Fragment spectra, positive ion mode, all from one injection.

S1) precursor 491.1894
ms2 = [(187.050, 8, "C10H7N2O2+"), (193.060, 3), (203.092, 8, "C10H11N4O+"), (217.072, 11, "C10H9N4O2+"), (229.072, 12, "C11H9N4O2+"), (246.098, 100, "C11H12N5O2+")]
Interpretation: Composition C22H23N10O4+; not identified further. Estimated probability 0.98. Elutes at 54 s.

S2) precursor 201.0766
ms2 = [(104.049, 1, "C7H6N+"), (131.060, 10, "C8H7N2+"), (156.055, 1, "C9H6N3+"), (158.071, 2, "C9H8N3+"), (159.055, 5, "C9H7N2O+"), (174.065, 1), (177.066, 2), (184.050, 11, "C10H6N3O+"), (186.115, 3), (201.077, 100, "C10H9N4O+ (precursor)")]
Interpretation: Best ion formula, uncertain: C10H9N4O+. Estimated probability 0.66. Elutes at 68 s.

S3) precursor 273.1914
ms2 = [(84.081, 29, "C5H10N+"), (126.102, 14, "C6H12N3+"), (127.086, 20, "C6H11N2O+"), (129.102, 6, "C6H13N2O+"), (130.086, 11, "C6H12NO2+"), (144.113, 10, "C6H14N3O+"), (172.108, 33, "C7H14N3O2+"), (189.134, 17, "C7H17N4O2+"), (256.165, 8, "C12H22N3O3+"), (273.192, 100, "C12H25N4O3+ (precursor)")]
Interpretation: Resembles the [M+H]+ spectrum of Arg-C5:0 (CCCCC(=O)NC(CCCNC(=N)N)C(=O)O, m/z 259.1765); the precursor differs by +CH2. Likely C12H24N4O3, observed as [M+H]+. Probably one more CH2 (methylated form or homolog); the site is not known. The formula is firmer than the structure. Elutes at 42 s.

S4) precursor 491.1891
ms2 = [(187.050, 9, "C10H7N2O2+"), (203.092, 9, "C10H11N4O+"), (217.072, 13, "C10H9N4O2+"), (229.072, 13, "C11H9N4O2+"), (246.098, 100, "C11H12N5O2+")]
Interpretation: Composition C22H23N10O4+; not identified further. Estimated probability 0.98. Elutes at 30 s.

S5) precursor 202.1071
ms2 = [(58.065, 1), (60.081, 37, "C3H10N+"), (69.034, 2, "C4H5O+"), (83.013, 1), (97.028, 33, "C5H5O2+"), (115.039, 2, "C5H7O3+"), (125.023, 3, "C6H5O3+"), (143.034, 30, "C6H7O4+"), (202.107, 100, "C9H16NO4+ (precursor)")]
Interpretation: Composition C9H16NO4+; not identified further. Estimated probability 0.99. Elutes at 19 s.
Chance of each structure: 0.18 [(2R,3R)-2,3-dicarboxycyclopropyl]methyl-trimethylazanium, C[N+](C)(C)CC1C(C(=O)[O-])C1C(=O)O as [M+H]+; 0.04 C[N+](C)(C)CCC(=CC(=O)O)C(=O)O as [M]+ (in silico); 0.78 something else

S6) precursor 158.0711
ms2 = [(60.081, 1), (99.044, 3), (104.049, 4, "C7H6N+"), (117.057, 2), (118.052, 2), (131.060, 34, "C8H7N2+"), (142.052, 1), (158.071, 100, "C9H8N3+ (precursor)")]
Interpretation: Composition C9H8N3+; not identified further. Estimated probability 1.00. Elutes at 31 s.

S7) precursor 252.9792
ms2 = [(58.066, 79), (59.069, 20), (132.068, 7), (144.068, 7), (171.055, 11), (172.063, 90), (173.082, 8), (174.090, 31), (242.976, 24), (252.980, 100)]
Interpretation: No confident match or formula. Elutes at 57 s.

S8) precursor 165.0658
ms2 = [(80.050, 3, "C5H6N+"), (94.029, 14, "C5H4NO+"), (96.056, 3), (98.024, 2), (118.029, 3, "C7H4NO+"), (119.060, 5, "C7H7N2+"), (122.071, 5), (136.039, 50, "C7H6NO2+"), (165.066, 100, "C8H9N2O2+ (precursor)")]
Interpretation: Composition C8H9N2O2+; not identified further. Estimated probability 1.00. Elutes at 52 s.

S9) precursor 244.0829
ms2 = [(141.048, 20), (174.066, 11, "C9H8N3O+"), (176.082, 5, "C9H10N3O+"), (184.050, 6, "C10H6N3O+"), (198.058, 10), (201.077, 8, "C10H9N4O+"), (202.061, 100, "C10H8N3O2+"), (217.072, 5, "C10H9N4O2+"), (227.056, 12, "C11H7N4O2+"), (244.083, 89, "C11H10N5O2+ (precursor)")]
Interpretation: Composition C11H10N5O2+; not identified further. Estimated probability 0.96. Elutes at 26 s.

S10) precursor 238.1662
ms2 = [(68.050, 14, "C4H6N+"), (73.040, 7, "C2H5N2O+"), (86.096, 28, "C5H12N+"), (94.029, 10, "C5H4NO+"), (112.076, 6, "C6H10NO+"), (128.118, 41, "C6H14N3+"), (129.102, 53, "C6H13N2O+"), (145.145, 39, "C6H17N4+"), (221.140, 14), (238.166, 100, "C11H20N5O+ (precursor)")]
Interpretation: C11H20N5O+; most likely C11H19N5O as [M+H]+. No structure assigned. Estimated probability 0.98. Elutes at 50 s.
Chance of each structure for C11H19N5O [M+H]+: 0.20 N=C(N)NCCCCCNC(=O)c1ccc[nH]1 (in silico); 0.80 something else

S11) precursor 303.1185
ms2 = [(151.087, 3, "C8H11N2O+"), (185.091, 2, "C8H13N2O3+"), (200.115, 32), (242.090, 2), (244.105, 10, "C10H16N2O5+•"), (257.114, 2, "C11H17N2O5+"), (267.097, 2, "C12H15N2O5+"), (288.095, 12, "C11H16N2O7+•"), (298.044, 2), (303.118, 100, "C12H19N2O7+ (precursor)")]
Interpretation: C12H19N2O7+; most likely C12H18N2O7 as [M+H]+. No structure assigned. Estimated probability 0.97. Elutes at 24 s.
Chance of each structure for C12H18N2O7 [M+H]+: 0.35 Mycosporine-2-glycine, COC1=C(NCC(=O)O)CC(O)(CO)CC1=NCC(=O)O; 0.05 CNC1=C(OC)C(=NC(C(=O)O)C(=O)O)CC(O)(CO)C1 (in silico); 0.03 CCN=C1CC(O)(C(=O)O)C(O)C(NCC(=O)O)=C1OC (in silico); 0.57 something else

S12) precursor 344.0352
ms2 = [(60.056, 66), (96.044, 18, "C5H6NO+"), (120.055, 21, "C6H6N3+"), (137.082, 37, "C6H9N4+"), (138.066, 100, "C6H8N3O+"), (154.061, 19, "C6H8N3O2+"), (155.093, 40, "C6H11N4O+"), (171.939, 24, "C5H3BrNO+"), (173.103, 51, "C6H13N4O2+"), (326.025, 32, "C11H13BrN5O2+")]
Interpretation: C11H15BrN5O3+; most likely C11H14BrN5O3 as [M+H]+. No structure assigned. Likely class: Carboxylic acids and derivatives. Estimated probability 0.98. Elutes at 57 s.
Chance of each structure for C11H14BrN5O3 [M+H]+: 0.13 N=C1NC(=O)C(CC(O)CNC(=O)c2cc(Br)c[nH]2)N1 (in silico); 0.87 something else

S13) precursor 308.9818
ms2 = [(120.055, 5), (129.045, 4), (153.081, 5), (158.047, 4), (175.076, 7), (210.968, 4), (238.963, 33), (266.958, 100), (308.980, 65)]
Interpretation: Unknown. Elutes at 69 s.

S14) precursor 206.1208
ms2 = [(60.081, 6, "C3H10N+"), (61.011, 4), (101.042, 3), (147.047, 100, "C6H11O2S+"), (206.119, 19, "C9H20NO2S+ (precursor)")]
Interpretation: C9H20NO2S+ fits the precursor and fragments; [M+H]+ of C9H19NO2S. Structure not assigned. Elutes at 26 s.

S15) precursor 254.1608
ms2 = [(167.118, 8, "C9H15N2O+"), (194.129, 13, "C10H16N3O+"), (195.113, 100, "C10H15N2O2+"), (237.135, 5, "C11H17N4O2+"), (254.161, 84, "C11H20N5O2+ (precursor)")]
Interpretation: C11H20N5O2+; most likely C11H19N5O2 as [M+H]+. No structure assigned. Likely class: Carboxylic acids and derivatives. Estimated probability 0.98. Elutes at 25 s.
Chance of each structure for C11H19N5O2 [M+H]+: 0.59 Verpacamide A, NC(N)=NCCCC1NC(=O)C2CCCN2C1=O; 0.41 something else

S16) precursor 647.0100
ms2 = [(202.085, 9), (242.977, 5, "C8H8BrN2O2+"), (245.090, 5), (253.992, 15, "C9H9BrN3O+"), (270.971, 27, "C9H8BrN2O3+"), (294.982, 75, "C10H8BrN4O2+"), (324.009, 100, "C11H11BrN5O2+")]
Interpretation: Composition C22H21Br2N10O4+; not identified further. Likely class: Pyrroloazepines. Estimated probability 0.98. Elutes at 62 s.

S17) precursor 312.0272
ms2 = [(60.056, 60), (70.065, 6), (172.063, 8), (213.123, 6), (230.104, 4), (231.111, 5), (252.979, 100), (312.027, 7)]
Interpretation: No annotation. Elutes at 45 s.

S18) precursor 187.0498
ms2 = [(104.049, 8, "C7H6N+"), (131.060, 31, "C8H7N2+"), (159.055, 100, "C9H7N2O+"), (187.050, 87, "C10H7N2O2+ (precursor)")]
Interpretation: Composition C10H7N2O2+; not identified further. Estimated probability 0.99. Elutes at 30 s.

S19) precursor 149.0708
ms2 = [(79.054, 2, "C6H7+"), (80.050, 4, "C5H6N+"), (92.050, 6, "C6H6N+"), (105.033, 25, "C7H5O+"), (106.065, 10, "C7H8N+"), (120.044, 6, "C7H6NO+"), (121.028, 4), (121.076, 3, "C7H9N2+"), (131.060, 7, "C8H7N2+"), (149.071, 100, "C8H9N2O+ (precursor)")]
Interpretation: C8H9N2O+; most likely C8H8N2O as [M+H]+. No structure assigned. Estimated probability 0.79. Elutes at 36 s.

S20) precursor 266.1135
ms2 = [(94.029, 8, "C5H4NO+"), (109.076, 10, "C6H9N2+"), (127.086, 9, "C6H11N2O+"), (128.071, 6, "C6H10NO2+"), (155.081, 10, "C7H11N2O2+"), (173.092, 100, "C7H13N2O3+"), (248.103, 6, "C12H14N3O3+"), (266.113, 88, "C12H16N3O4+ (precursor)")]
Interpretation: C12H16N3O4+; most likely C12H15N3O4 as [M+H]+. No structure assigned. Estimated probability 0.78. Elutes at 48 s.
Chance of each structure for C12H15N3O4 [M+H]+: 0.13 CC1(COC(=O)c2ccc[nH]2)CC(C(=O)O)N=CN1 (in silico); 0.87 something else

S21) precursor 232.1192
ms2 = [(80.050, 9, "C5H6N+"), (94.029, 3), (110.071, 10, "C5H8N3+"), (122.071, 100, "C6H8N3+"), (139.098, 11, "C6H11N4+"), (232.119, 5, "C11H14N5O+ (precursor)")]
Interpretation: Composition C11H14N5O+; not identified further. Likely class: Carboxylic acids and derivatives. Estimated probability 1.00. Elutes at 37 s.

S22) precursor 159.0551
ms2 = [(104.049, 19, "C7H6N+"), (131.060, 53, "C8H7N2+"), (132.044, 3, "C8H6NO+"), (159.055, 100, "C9H7N2O+ (precursor)")]
Interpretation: Composition C9H7N2O+; not identified further. Estimated probability 1.00. Elutes at 30 s.

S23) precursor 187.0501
ms2 = [(58.066, 7), (59.073, 3), (99.042, 6), (100.050, 4), (104.049, 9, "C7H6N+"), (131.060, 29, "C8H7N2+"), (159.055, 100, "C9H7N2O+"), (187.050, 90, "C10H7N2O2+ (precursor)")]
Interpretation: Composition C10H7N2O2+; not identified further. Estimated probability 0.99. Elutes at 54 s.

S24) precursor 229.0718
ms2 = [(131.060, 4, "C8H7N2+"), (159.055, 30, "C9H7N2O+"), (186.066, 3), (187.050, 100, "C10H7N2O2+"), (229.072, 62, "C11H9N4O2+ (precursor)")]
Interpretation: C11H9N4O2+; most likely C11H8N4O2 as [M+H]+. No structure assigned. Estimated probability 0.97. Elutes at 30 s.

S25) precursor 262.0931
ms2 = [(60.056, 21), (85.028, 20, "C4H5O2+"), (100.050, 13, "C3H6N3O+"), (165.066, 19, "C8H9N2O2+"), (177.066, 20, "C9H9N2O2+"), (202.061, 71, "C10H8N3O2+"), (203.042, 18), (227.056, 17, "C11H7N4O2+"), (244.083, 100, "C11H10N5O2+"), (262.093, 43, "C11H12N5O3+ (precursor)")]
Interpretation: C11H12N5O3+; most likely C11H11N5O3 as [M+H]+. No structure assigned. Estimated probability 0.85. Elutes at 25 s.

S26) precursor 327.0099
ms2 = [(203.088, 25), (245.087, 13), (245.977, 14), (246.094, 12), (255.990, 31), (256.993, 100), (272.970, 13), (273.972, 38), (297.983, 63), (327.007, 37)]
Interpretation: No confident match or formula. Elutes at 52 s.

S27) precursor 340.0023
ms2 = [(60.056, 24), (100.050, 21, "C3H6N3O+"), (140.082, 12), (201.053, 52, "C10H7N3O2+•"), (242.976, 17, "C8H8BrN2O2+"), (243.075, 36, "C11H9N5O2+•"), (279.971, 54, "C10H7BrN3O2+"), (280.956, 15, "C10H6BrN2O3+"), (321.993, 100, "C11H9BrN5O2+"), (340.003, 38, "C11H11BrN5O3+ (precursor)")]
Interpretation: C11H11BrN5O3+; most likely C11H10BrN5O3 as [M+H]+. No structure assigned. Estimated probability 0.98. Elutes at 36 s.

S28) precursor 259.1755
ms2 = [(70.065, 16, "C4H8N+"), (112.087, 9, "C5H10N3+"), (115.086, 12, "C5H11N2O+"), (116.070, 17, "C5H10NO2+"), (158.092, 47, "C6H12N3O2+"), (175.119, 38, "C6H15N4O2+"), (199.144, 8, "C10H19N2O2+"), (200.128, 21, "C10H18NO3+"), (242.150, 18, "C11H20N3O3+"), (259.176, 100, "C11H23N4O3+ (precursor)")]
Interpretation: Level 2: Arg-C5:0 | C11H22N4O3 | [M+H]+ | CCCCC(=O)NC(CCCNC(=N)N)C(=O)O. Elutes at 33 s.

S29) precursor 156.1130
ms2 = [(86.096, 100, "C5H12N+"), (128.118, 18, "C6H14N3+"), (156.113, 53, "C7H14N3O+ (precursor)")]
Interpretation: C7H14N3O+; most likely C7H13N3O as [M+H]+. No structure assigned. Estimated probability 0.98. Elutes at 41 s.
Chance of each structure for C7H13N3O [M+H]+: 0.15 2-amino-4-butyl-1,4-dihydroimidazol-5-one, CCCCC1N=C(N)NC1=O; 0.10 2-amino-4,4-diethyl-1H-imidazol-5-one, CCC1(CC)N=C(N)NC1=O; 0.05 2-amino-4-(2-methylpropyl)-1,4-dihydroimidazol-5-one, CC(C)CC1N=C(N)NC1=O; 0.70 something else

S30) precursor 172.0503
ms2 = [(83.037, 14), (113.060, 34), (117.045, 8, "C7H5N2+"), (118.029, 8, "C7H4NO+"), (141.060, 14), (144.055, 7, "C8H6N3+"), (145.039, 91, "C8H5N2O+"), (154.069, 13), (163.050, 9), (172.051, 100, "C9H6N3O+ (precursor)")]
Interpretation: Composition C9H6N3O+; not identified further. Estimated probability 0.99. Elutes at 35 s.

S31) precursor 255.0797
ms2 = [(85.040, 10, "C3H5N2O+"), (135.068, 15, "C8H9NO+•"), (153.037, 10, "C8H9OS+"), (165.037, 57, "C9H9OS+"), (169.032, 29, "C8H9O2S+"), (182.063, 25, "C9H12NOS+"), (192.048, 22, "C10H10NOS+"), (209.074, 93, "C10H13N2OS+"), (211.042, 17, "C10H11O3S+"), (255.080, 100, "C11H15N2O3S+ (precursor)")]
Interpretation: C11H15N2O3S+; most likely C11H14N2O3S as [M+H]+. No structure assigned. Estimated probability 0.98. Elutes at 39 s.
Chance of each structure for C11H14N2O3S [M+H]+: 0.11 CSc1cc(CC(N=CN)C(=O)O)ccc1O (in silico); 0.89 something else

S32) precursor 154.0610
ms2 = [(94.040, 100, "C4H4N3+"), (112.050, 28, "C4H6N3O+"), (140.045, 43, "C5H6N3O2+"), (154.061, 37, "C6H8N3O2+ (precursor)")]
Interpretation: C6H8N3O2+; most likely C6H7N3O2 as [M+H]+. No structure assigned. Estimated probability 0.97. Elutes at 52 s.
Chance of each structure for C6H7N3O2 [M+H]+: 0.35 methyl 2-aminopyrimidine-4-carboxylate, COC(=O)c1ccnc(N)n1; 0.13 Methyl 3-aminopyrazine-2-carboxylic acid, COC(=O)c1nccnc1N; 0.52 something else

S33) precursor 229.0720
ms2 = [(58.066, 19), (70.065, 5), (86.096, 13), (116.070, 23), (131.060, 3), (159.055, 26, "C9H7N2O+"), (186.066, 3), (187.050, 100, "C10H7N2O2+"), (229.072, 67, "C11H9N4O2+ (precursor)")]
Interpretation: C11H9N4O2+; most likely C11H8N4O2 as [M+H]+. No structure assigned. Estimated probability 0.97. Elutes at 53 s.

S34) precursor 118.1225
ms2 = [(58.954, 2), (59.050, 18, "C3H7O+"), (60.081, 21, "C3H10N+"), (118.122, 100, "C6H16NO+ (precursor)")]
Interpretation: Composition C6H16NO+; not identified further. Likely class: Organonitrogen compounds. Estimated probability 1.00. Elutes at 19 s.
Chance of each structure: 0.30 2-methylcholine, CC(O)C[N+](C)(C)C as [M]+; 0.07 N-(1-methoxyethyl)propan-1-amine, CCCNC(C)OC as [M+H]+; 0.04 1-hydroxypropyl(trimethyl)azanium, CCC(O)[N+](C)(C)C as [M]+; 0.59 something else

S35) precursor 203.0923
ms2 = [(106.065, 5, "C7H8N+"), (118.065, 9, "C8H8N+"), (133.076, 29, "C8H9N2+"), (144.044, 7, "C9H6NO+"), (158.071, 22, "C9H8N3+"), (160.087, 5, "C9H10N3+"), (161.071, 10, "C9H9N2O+"), (175.098, 5, "C9H11N4+"), (186.066, 9, "C10H8N3O+"), (203.092, 100, "C10H11N4O+ (precursor)")]
Interpretation: Composition C10H11N4O+; not identified further. Estimated probability 1.00. Elutes at 30 s.

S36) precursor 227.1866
ms2 = [(73.040, 10, "C2H5N2O+"), (83.049, 65, "C5H7O+"), (86.096, 23, "C5H12N+"), (128.118, 19, "C6H14N3+"), (129.102, 69, "C6H13N2O+"), (168.138, 7, "C10H18NO+"), (185.165, 8, "C10H21N2O+"), (199.952, 22), (210.160, 15, "C11H20N3O+"), (227.186, 100, "C11H23N4O+ (precursor)")]
Interpretation: C11H23N4O+; most likely C11H22N4O as [M+H]+. No structure assigned. Estimated probability 0.98. Elutes at 62 s.
Chance of each structure for C11H22N4O [M+H]+: 0.15 CC(C)=CC(=O)NCCCCCNC(=N)N (in silico); 0.85 something else

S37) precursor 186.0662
ms2 = [(104.049, 2, "C7H6N+"), (131.060, 13, "C8H7N2+"), (134.060, 1), (143.060, 9, "C9H7N2+"), (157.063, 1), (158.071, 23, "C9H8N3+"), (159.055, 6, "C9H7N2O+"), (161.071, 1), (168.055, 1, "C10H6N3+"), (186.066, 100, "C10H8N3O+ (precursor)")]
Interpretation: Composition C10H8N3O+; not identified further. Estimated probability 1.00. Elutes at 32 s.

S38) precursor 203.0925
ms2 = [(106.065, 4, "C7H8N+"), (118.065, 8, "C8H8N+"), (133.076, 23, "C8H9N2+"), (144.045, 5, "C9H6NO+"), (158.071, 20, "C9H8N3+"), (160.087, 5, "C9H10N3+"), (161.071, 9, "C9H9N2O+"), (175.098, 4, "C9H11N4+"), (186.066, 8, "C10H8N3O+"), (203.093, 100, "C10H11N4O+ (precursor)")]
Interpretation: Composition C10H11N4O+; not identified further. Estimated probability 1.00. Elutes at 54 s.

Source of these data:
Source given for the study: environmental samples
Acquired on: Q Exactive
Method: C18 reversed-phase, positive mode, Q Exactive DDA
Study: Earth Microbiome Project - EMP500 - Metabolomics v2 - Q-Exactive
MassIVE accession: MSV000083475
